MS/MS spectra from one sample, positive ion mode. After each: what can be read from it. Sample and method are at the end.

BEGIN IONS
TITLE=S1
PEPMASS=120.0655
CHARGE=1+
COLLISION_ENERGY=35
74.061 100 C3H8NO+ (CH2O2 lost)
102.092 32
102.056 19 C4H8NO2+ (H2O lost)
56.050 15 C3H6N+ (CH2O2 + H2O lost)
100.903 15
112.982 15
120.066 15 C4H10NO3+ precursor
79.022 14
END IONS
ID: Ion C4H10NO3+, likely [M+H]+ of C4H9NO3; structure open. Likely class: Carboxylic acids and derivatives. Elutes at 11.1 min.
Ranked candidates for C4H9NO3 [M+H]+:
- threonine, CC(O)C(N)C(=O)O: 15%
- not listed: 85%

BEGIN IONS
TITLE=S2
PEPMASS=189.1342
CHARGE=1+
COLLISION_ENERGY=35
144.113 100 C6H14N3O+ (CH3NO lost)
189.135 78 C7H17N4O2+ precursor
84.081 54 C5H10N+
130.086 37 C6H12NO2+ from *CCCCC(N)C(=O)O
172.108 23 C7H14N3O2+ (NH3 lost)
126.103 12 C6H12N3+ (CH5NO2 lost)
60.056 9
86.097 8 C5H12N+
END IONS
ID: Putatively Homoarginine (C7H16N4O2, [M+H]+): NC(CCCCNC(=N)N)C(=O)O. Elutes at 12.6 min.

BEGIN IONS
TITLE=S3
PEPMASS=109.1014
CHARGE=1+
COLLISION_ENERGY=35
109.102 100 C8H13+ precursor
67.055 82 C5H7+ (C3H6 lost)
81.070 33 C6H9+ (C2H4 lost)
END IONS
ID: Ion formula C8H13+; adduct and structure open. Elutes at 13.2 min.

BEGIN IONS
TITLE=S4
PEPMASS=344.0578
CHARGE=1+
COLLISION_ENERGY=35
215.016 100 C6H8NaO7+
170.042 62 C5H9NNaO4+
152.032 52 C5H7NNaO3+
344.058 21 C11H15NNaO10+ precursor
197.007 7 C8H5O6+
169.011 6 C5H6NaO5+
124.037 6 C4H7NNaO2+
256.044 5
193.058 5
284.037 4 C9H11NNaO8+ (C2H4O2 lost)
240.049 4
215.037 3
END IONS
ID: Ion C11H15NNaO10+, likely [M+Na]+ of C11H15NO10; structure open. Likely class: Carboxylic acids and derivatives. Elutes at 12.6 min.
Ranked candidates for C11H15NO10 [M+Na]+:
- O=C(O)CCC(NC(=O)CC(O)(CC(=O)O)C(=O)O)C(=O)O: 16%
- O=C(O)CCC(NC(=O)C(O)(CC(=O)O)CC(=O)O)C(=O)O: 5%
- NC(CCC(=O)OC(CC(=O)O)(CC(=O)O)C(=O)O)C(=O)O: 5%
- NC(CCC(=O)O)C(=O)OC(CC(=O)O)(CC(=O)O)C(=O)O: 4%
- not listed: 70%

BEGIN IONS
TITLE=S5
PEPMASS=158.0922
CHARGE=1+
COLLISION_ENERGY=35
158.092 100 C6H12N3O2+ precursor
112.087 33 C5H10N3+ (CH2O2 lost)
70.066 21 C4H8N+ (C2H4N2O2 lost)
116.071 12 C5H10NO2+ (CH2N2 lost)
102.092 3 C5H12NO+ (CN2O lost)
113.071 3 C5H9N2O+ (CH3NO lost)
89.108 3
53.005 2
END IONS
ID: Ion C6H12N3O2+, likely [M+H]+ of C6H11N3O2; structure open. Likely class: Carboxylic acids and derivatives. Elutes at 12.2 min.
Ranked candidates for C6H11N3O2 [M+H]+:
- 2-amino-5-(cyanoamino)pentanoic acid, N#CNCCCC(N)C(=O)O: 15%
- NC1=NCCCC(C(=O)O)N1: 15%
- 2-amino-2-(propyliminomethylimino)acetic acid, CCCN=CN=C(N)C(=O)O: 4%
- not listed: 66%

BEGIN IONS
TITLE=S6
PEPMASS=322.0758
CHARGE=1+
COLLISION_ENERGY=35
212.055 100 C9H10NO5+
194.045 88 C9H8NO4+
84.045 72 C4H6NO+
130.050 33 C5H8NO3+
174.040 27 C6H8NO5+
102.055 26 C4H8NO2+
166.050 18 C8H8NO3+
85.029 18 C4H5O2+
240.050 18 C10H10NO6+ (CH6O4 lost)
222.040 17 C10H8NO5+
156.029 12 C6H6NO4+
184.061 9 C8H10NO4+
176.035 8 C9H6NO3+
138.019 8 C6H4NO3+
129.018 8 C5H5O4+
258.061 8 C10H12NO7+ (CH2O2 + H2O lost)
180.029 7 C8H6NO4+
56.050 5 C3H6N+
198.040 5 C8H8NO5+
END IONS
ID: Ion C11H16NO10+, likely [M+H]+ of C11H15NO10; structure open. Elutes at 12.5 min.
Ranked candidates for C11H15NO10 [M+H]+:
- O=C(O)CCC(NC(=O)CC(O)(CC(=O)O)C(=O)O)C(=O)O: 30%
- O=C(O)CCC(NC(=O)C(O)(CC(=O)O)CC(=O)O)C(=O)O: 23%
- NC(CCC(=O)O)C(=O)OC(CC(=O)O)(CC(=O)O)C(=O)O: 5%
- not listed: 42%

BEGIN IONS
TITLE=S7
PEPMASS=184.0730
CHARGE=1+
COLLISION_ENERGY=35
184.073 100 C5H15NO4P+ precursor
86.097 50 C5H12N+ (H3PO4 lost)
125.000 41 C2H6O4P+ (C3H9N lost)
60.081 6 C3H10N+ protonated trimethylamine
166.026 4
98.984 3 H4O4P+ (C5H11N lost)
119.003 2
174.870 2
97.113 2
151.814 2
END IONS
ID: [M]+ of C5H15NO4P: Phosphocholine, C[N+](C)(C)CCOP(=O)([O-])O. Elutes at 10.9 min.
Ranked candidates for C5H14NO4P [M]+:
- Phosphocholine, C[N+](C)(C)CCOP(=O)([O-])O: 96%
- not listed: 4%

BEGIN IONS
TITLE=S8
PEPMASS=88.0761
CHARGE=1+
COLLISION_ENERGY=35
88.076 100 C4H10NO+ precursor
70.066 24 C4H8N+ (H2O lost)
55.917 1
END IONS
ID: Ion formula C4H10NO+; adduct and structure open. Elutes at 13.3 min.
Ranked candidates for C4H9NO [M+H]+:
- 2-(1-Aziridinyl)ethanol, OCCN1CC1: 7%
- 3-aminobut-3-en-2-ol, C=C(N)C(C)O: 3%
- 2-(methylamino)prop-2-en-1-ol, C=C(CO)NC: 3%
- 1-(methylamino)prop-2-en-1-ol, C=CC(O)NC: 3%
- not listed: 84%

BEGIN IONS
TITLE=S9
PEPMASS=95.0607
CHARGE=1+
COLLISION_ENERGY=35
95.061 100 C5H7N2+ precursor
68.050 16 C4H6N+ (HCN lost)
67.055 14
54.035 2 C3H4N+ (C2H3N lost)
93.070 2
83.894 1
END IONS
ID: Ion C5H7N2+, likely [M+H]+ of C5H6N2; structure open. Elutes at 13.4 min.
Ranked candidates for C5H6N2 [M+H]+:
- 2-methylpyrazine, Cc1cnccn1: 37%
- not listed: 63%

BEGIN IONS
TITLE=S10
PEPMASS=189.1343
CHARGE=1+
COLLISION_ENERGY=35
144.113 100 C6H14N3O+ (CH3NO lost)
189.135 83 C7H17N4O2+ precursor
84.081 55 C5H10N+
130.086 38 C6H12NO2+ from *CCCCC(N)C(=O)O
172.108 24 C7H14N3O2+ (NH3 lost)
126.103 11 C6H12N3+ (CH5NO2 lost)
86.097 8 C5H12N+
60.056 5
147.114 3 C6H15N2O2+ (CH2N2 lost)
56.050 3
END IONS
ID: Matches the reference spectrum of Homoarginine. Formula C7H16N4O2, ion [M+H]+, structure N=C(N)NCCCCC(N)C(=O)O. Elutes at 13.1 min.

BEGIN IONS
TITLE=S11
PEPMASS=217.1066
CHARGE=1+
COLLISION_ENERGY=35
155.070 100 C8H11O3+ (C2H6O2 lost)
173.081 58 C8H13O4+ (C2H4O lost)
111.045 41 C6H7O2+
129.055 35 C6H9O3+ (C4H8O2 lost)
101.060 34 C5H9O2+
83.049 22 C5H7O+
217.107 19 C10H17O5+ precursor
140.981 13
52.029 11
END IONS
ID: Tentative composition C10H17O5+. Elutes at 13.5 min.

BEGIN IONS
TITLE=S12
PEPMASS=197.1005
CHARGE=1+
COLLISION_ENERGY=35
179.090 100 C6H12N4NaO+ (H2O lost)
138.053 81 C5H9NNaO2+ (CH5N3 lost)
137.068 76 C5H10N2NaO+ (CH4N2O lost)
180.075 45 C6H11N3NaO2+ (NH3 lost)
162.064 36
174.001 14
174.985 14
141.069 13
197.102 13 C6H14N4NaO2+ precursor
133.103 10
END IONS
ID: Neutral formula C6H14N4O2 ([M+Na]+); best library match Arginine, SMILES NC(N)=NCCCC(N)C(=O)O. Class: Carboxylic acids and derivatives. Elutes at 12.3 min.

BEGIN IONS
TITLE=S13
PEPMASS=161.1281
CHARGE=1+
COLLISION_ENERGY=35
84.081 100 C5H10N+ (C2H7NO2 lost)
130.086 55 C6H12NO2+ (CH5N lost)
161.128 15 C7H17N2O2+ precursor
98.097 7 C6H12N+ (CH5NO2 lost)
116.107 4 C6H14NO+ (CH3NO lost)
144.102 3 C7H14NO2+ (NH3 lost)
END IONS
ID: C7H16N2O2, seen as [M+H]+. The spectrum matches N-Methyllysine, CNCCCCC(N)C(=O)O (MSI level 2). Belongs to Organic acids and derivatives > Carboxylic acids and derivatives. Elutes at 11.4 min.

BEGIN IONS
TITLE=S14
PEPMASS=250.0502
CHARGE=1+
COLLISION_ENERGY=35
160.967 100 C3H6KO3S+ (C4H11NO lost)
122.999 78
245.079 71
END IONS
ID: Ion formula C7H17KNO4S+; adduct and structure open. This ion alone may not settle the call. Elutes at 12.1 min.

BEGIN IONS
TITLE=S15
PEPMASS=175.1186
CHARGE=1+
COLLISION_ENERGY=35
70.066 100 C4H8N+
175.119 73 C6H15N4O2+ precursor
116.071 73 C5H10NO2+ from *CCCC(N)C(=O)O
60.056 55
130.098 28 C5H12N3O+ (CH3NO lost)
158.092 21 C6H12N3O2+ (NH3 lost)
112.087 9 C5H10N3+ (CH5NO2 lost)
72.081 6 C4H10N+
157.109 3 C6H13N4O+ (H2O lost)
END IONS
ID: Arginine, C6H14N4O2, [M+H]+, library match (level 2). SMILES NC(N)=NCCCC(N)C(=O)O. Elutes at 12.1 min.

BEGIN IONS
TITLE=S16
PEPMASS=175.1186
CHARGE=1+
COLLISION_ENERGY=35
70.066 100 C4H8N+
175.119 69 C6H15N4O2+ precursor
60.056 64
116.071 57 C5H10NO2+ from *CCCC(N)C(=O)O
158.092 31 C6H12N3O2+ (NH3 lost)
130.098 28 C5H12N3O+ (CH3NO lost)
130.032 18
END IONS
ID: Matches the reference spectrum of Arginine. Formula C6H14N4O2, ion [M+H]+, structure NC(N)=NCCCC(N)C(=O)O. Elutes at 11.7 min.

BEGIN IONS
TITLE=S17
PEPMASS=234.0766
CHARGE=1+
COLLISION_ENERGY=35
144.993 100 C3H6NaO3S+ (C4H11NO lost)
234.077 34 C7H17NNaO4S+ precursor
186.020 22
112.074 16 C4H11NNaO+
216.124 15
70.066 14 C4H8N+
199.116 13
84.081 10 C5H10N+
72.081 8 C4H10N+
114.092 4 C6H12NO+
198.113 3
END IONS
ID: Ion C7H17NNaO4S+, likely [M+Na]+ of C7H17NO4S; structure open. Likely class: Organic sulfonic acids and derivatives. Elutes at 11.6 min.
Ranked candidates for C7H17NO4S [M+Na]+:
- C[N+](C)(CCO)CCCS(=O)(=O)[O-]: 35%
- 3-[2-hydroxypropyl(methyl)amino]propane-1-sulfonic acid, CC(O)CN(C)CCCS(=O)(=O)O: 5%
- CC[N+]([O-])(CC)CCCS(=O)(=O)O (in silico): 3%
- not listed: 57%

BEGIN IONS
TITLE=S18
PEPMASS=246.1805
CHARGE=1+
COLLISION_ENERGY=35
100.076 100 C5H10NO+
246.181 69 C11H24N3O3+ precursor
117.102 24 C5H13N2O+
58.066 12 C3H8N+
118.086 9 C5H12NO2+
84.081 4
60.081 3
169.097 3
END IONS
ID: Ion C11H24N3O3+, likely [M]+ of C11H24N3O3; structure open. Elutes at 11.8 min.
Ranked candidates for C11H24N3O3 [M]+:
- C[N+](C)(C)CC(=O)NCCCCC(N)C(=O)O: 22%
- C[N+](C)(C)CC(=O)NC(CCCCN)C(=O)O (in silico): 12%
- not listed: 66%

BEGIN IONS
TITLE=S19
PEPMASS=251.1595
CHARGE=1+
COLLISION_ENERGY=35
72.081 100 C4H10N+
198.112 43 C10H16NO3+ (2 H2O + NH3 lost)
114.092 22 C6H12NO+
216.123 21 C10H18NO4+ (H2O + NH3 lost)
70.066 20 C4H8N+
234.134 15 C10H20NO5+ (NH3 lost)
215.139 9 C10H19N2O3+ (2 H2O lost)
84.081 7 C5H10N+
89.108 6 C4H13N2+
131.118 5 C6H15N2O+
85.029 4
END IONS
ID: Ion C10H23N2O5+, likely [M+H]+ of C10H22N2O5; structure open. Likely class: Organooxygen compounds. Elutes at 11.3 min.
Ranked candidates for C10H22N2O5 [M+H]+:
- NCCCCNCC(=O)C(O)C(O)C(O)CO (in silico): 5%
- NCCCCNC1C(O)OC(CO)C(O)C1O (in silico): 4%
- NCCCCNCC1(O)OC(CO)C(O)C1O (in silico): 4%
- NCCCCNC(C=O)C(O)C(O)C(O)CO (in silico): 3%
- not listed: 84%

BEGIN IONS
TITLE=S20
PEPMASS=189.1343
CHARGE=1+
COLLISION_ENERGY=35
70.066 100 C4H8N+
116.071 95 C5H10NO2+ from *CCCC(N)C(=O)O
189.134 84 C7H17N4O2+ precursor
74.072 60
144.113 44 C6H14N3O+ (CH3NO lost)
84.081 29
130.086 23
172.108 19 C7H14N3O2+ (NH3 lost)
115.087 18 C5H11N2O+ (C2H6N2O lost)
158.092 16 C6H12N3O2+ (CH5N lost)
72.081 11 C4H10N+
133.097 10 C5H13N2O2+ from *NCCCC(N)C(=O)O
60.081 8
57.045 6 C2H5N2+
END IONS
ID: [M+H]+ of Targinine (C7H16N4O2); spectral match. C(=N)(NC)NCCCC(N)C(=O)O. (Organic acids and derivatives > Carboxylic acids and derivatives). Elutes at 11.0 min.

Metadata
Organism: Mus musculus
Mass spectrometer: Thermo Q Exactive Orbitrap
Preparation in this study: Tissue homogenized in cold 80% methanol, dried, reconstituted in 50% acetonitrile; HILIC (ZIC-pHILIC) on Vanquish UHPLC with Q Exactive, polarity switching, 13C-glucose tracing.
Material: placenta
Method: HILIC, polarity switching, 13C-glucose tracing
Genotype: wild type
This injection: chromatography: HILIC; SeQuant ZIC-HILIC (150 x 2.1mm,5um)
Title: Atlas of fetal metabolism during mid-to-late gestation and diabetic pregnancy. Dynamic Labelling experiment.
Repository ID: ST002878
